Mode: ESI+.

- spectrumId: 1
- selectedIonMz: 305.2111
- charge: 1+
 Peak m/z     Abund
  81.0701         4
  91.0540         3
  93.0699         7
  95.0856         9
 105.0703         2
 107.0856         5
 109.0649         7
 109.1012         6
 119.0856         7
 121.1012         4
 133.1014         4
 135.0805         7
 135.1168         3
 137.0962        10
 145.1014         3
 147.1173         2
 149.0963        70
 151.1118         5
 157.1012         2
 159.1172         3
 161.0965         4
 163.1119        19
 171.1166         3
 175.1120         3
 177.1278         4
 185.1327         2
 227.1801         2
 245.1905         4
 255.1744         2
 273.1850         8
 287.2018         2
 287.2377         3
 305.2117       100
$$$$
Ion formula C19H29O3+; adduct and structure open. Confidence 1.00. RT 645 s.
Peak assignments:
305.2117 C19H29O3+ precursor
273.1850 C18H25O2+
245.1905 C17H25O+
177.1278 C12H17O+
175.1120 C12H15O+
163.1119 C11H15O+
161.0965 C11H13O+
151.1118 C10H15O+
149.0963 C10H13O+
137.0962 C9H13O+
135.0805 C9H11O+
133.1014 C10H13+
121.1012 C9H13+
119.0856 C9H11+
109.1012 C8H13+
109.0649 C7H9O+
107.0856 C8H11+
95.0856 C7H11+
93.0699 C7H9+
81.0701 C6H9+

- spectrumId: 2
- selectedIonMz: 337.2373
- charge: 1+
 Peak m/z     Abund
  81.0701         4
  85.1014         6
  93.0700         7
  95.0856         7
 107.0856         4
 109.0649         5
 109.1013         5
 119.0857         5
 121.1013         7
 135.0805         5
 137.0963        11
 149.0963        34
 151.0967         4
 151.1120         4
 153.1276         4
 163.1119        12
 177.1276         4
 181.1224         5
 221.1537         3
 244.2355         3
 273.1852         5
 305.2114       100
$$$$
Ion formula C20H33O4+; adduct and structure open. Confidence 1.00. RT 646 s.
Peak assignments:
305.2114 C19H29O3+
273.1852 C18H25O2+
181.1224 C11H17O2+
177.1276 C12H17O+
163.1119 C11H15O+
151.1120 C10H15O+
149.0963 C10H13O+
137.0963 C9H13O+
135.0805 C9H11O+
121.1013 C9H13+
119.0857 C9H11+
109.1013 C8H13+
109.0649 C7H9O+
107.0856 C8H11+
95.0856 C7H11+
93.0700 C7H9+
85.1014 C6H13+
81.0701 C6H9+

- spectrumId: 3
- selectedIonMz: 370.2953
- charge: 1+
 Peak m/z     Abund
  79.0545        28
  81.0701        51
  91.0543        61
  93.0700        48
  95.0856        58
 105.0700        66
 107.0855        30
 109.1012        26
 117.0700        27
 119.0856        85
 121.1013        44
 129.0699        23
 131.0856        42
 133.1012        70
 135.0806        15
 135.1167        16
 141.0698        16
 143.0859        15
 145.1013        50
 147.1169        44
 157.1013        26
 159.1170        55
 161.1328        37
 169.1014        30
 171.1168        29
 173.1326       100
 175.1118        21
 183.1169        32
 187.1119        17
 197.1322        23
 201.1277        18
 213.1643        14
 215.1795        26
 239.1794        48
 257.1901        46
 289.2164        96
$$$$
C21H40NO4+; most likely C21H36O4 as [M+NH4]+. No structure assigned. Confidence 0.98. RT 645 s.
Peak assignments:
289.2164 C19H29O2+
257.1901 C18H25O+
239.1794 C18H23+
201.1277 C14H17O+
197.1322 C15H17+
187.1119 C13H15O+
183.1169 C14H15+
175.1118 C12H15O+
173.1326 C13H17+
171.1168 C13H15+
169.1014 C13H13+
161.1328 C12H17+
159.1170 C12H15+
157.1013 C12H13+
147.1169 C11H15+
145.1013 C11H13+
143.0859 C11H11+
141.0698 C11H9+
135.1167 C10H15+
135.0806 C9H11O+
133.1012 C10H13+
131.0856 C10H11+
129.0699 C10H9+
121.1013 C9H13+
119.0856 C9H11+
117.0700 C9H9+
109.1012 C8H13+
107.0855 C8H11+
105.0700 C8H9+
95.0856 C7H11+
93.0700 C7H9+
91.0543 C7H7+
81.0701 C6H9+
79.0545 C6H7+

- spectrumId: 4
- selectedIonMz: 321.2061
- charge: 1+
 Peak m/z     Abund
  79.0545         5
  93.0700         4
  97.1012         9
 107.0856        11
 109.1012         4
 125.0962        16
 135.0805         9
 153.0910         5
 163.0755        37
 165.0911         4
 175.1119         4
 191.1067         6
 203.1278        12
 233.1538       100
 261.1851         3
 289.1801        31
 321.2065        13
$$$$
C19H29O4+; most likely C19H28O4 as [M+H]+. No structure assigned. Confidence 0.97. RT 645 s.
Peak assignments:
321.2065 C19H29O4+ precursor
289.1801 C18H25O3+
233.1538 C15H21O2+
203.1278 C10H19O4+
191.1067 C12H15O2+
165.0911 C10H13O2+
163.0755 C10H11O2+
153.0910 C9H13O2+
135.0805 C9H11O+
125.0962 C8H13O+
109.1012 C8H13+
107.0856 C8H11+
97.1012 C7H13+
79.0545 C6H7+

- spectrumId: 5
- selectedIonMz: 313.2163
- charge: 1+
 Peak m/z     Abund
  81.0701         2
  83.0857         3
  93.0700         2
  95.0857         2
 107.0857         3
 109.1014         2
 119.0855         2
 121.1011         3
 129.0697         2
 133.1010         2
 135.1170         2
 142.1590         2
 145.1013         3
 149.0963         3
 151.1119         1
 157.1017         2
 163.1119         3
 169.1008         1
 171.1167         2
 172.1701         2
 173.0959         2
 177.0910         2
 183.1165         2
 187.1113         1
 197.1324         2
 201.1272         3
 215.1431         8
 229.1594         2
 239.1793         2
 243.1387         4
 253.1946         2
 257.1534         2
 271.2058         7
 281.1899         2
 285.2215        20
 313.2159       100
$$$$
Ion formula C21H29O2+; adduct and structure open. Confidence 1.00. RT 647 s.
Peak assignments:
313.2159 C21H29O2+ precursor
285.2215 C20H29O+
281.1899 C20H25O+
271.2058 C19H27O+
257.1534 C17H21O2+
253.1946 C19H25+
243.1387 C16H19O2+
239.1793 C18H23+
229.1594 C16H21O+
215.1431 C15H19O+
201.1272 C14H17O+
197.1324 C15H17+
187.1113 C13H15O+
183.1165 C14H15+
177.0910 C11H13O2+
173.0959 C12H13O+
171.1167 C13H15+
169.1008 C13H13+
163.1119 C11H15O+
157.1017 C12H13+
151.1119 C10H15O+
149.0963 C10H13O+
145.1013 C11H13+
135.1170 C10H15+
133.1010 C10H13+
129.0697 C10H9+
121.1011 C9H13+
119.0855 C9H11+
109.1014 C8H13+
107.0857 C8H11+
95.0857 C7H11+
93.0700 C7H9+
83.0857 C6H11+
81.0701 C6H9+

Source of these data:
Source given for the study: Ocean Environmental Samples
Mass spectrometer: Q Exactive
Study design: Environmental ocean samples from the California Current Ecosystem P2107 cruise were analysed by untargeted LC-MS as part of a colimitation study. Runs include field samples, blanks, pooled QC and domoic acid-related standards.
Method: Q Exactive
Project: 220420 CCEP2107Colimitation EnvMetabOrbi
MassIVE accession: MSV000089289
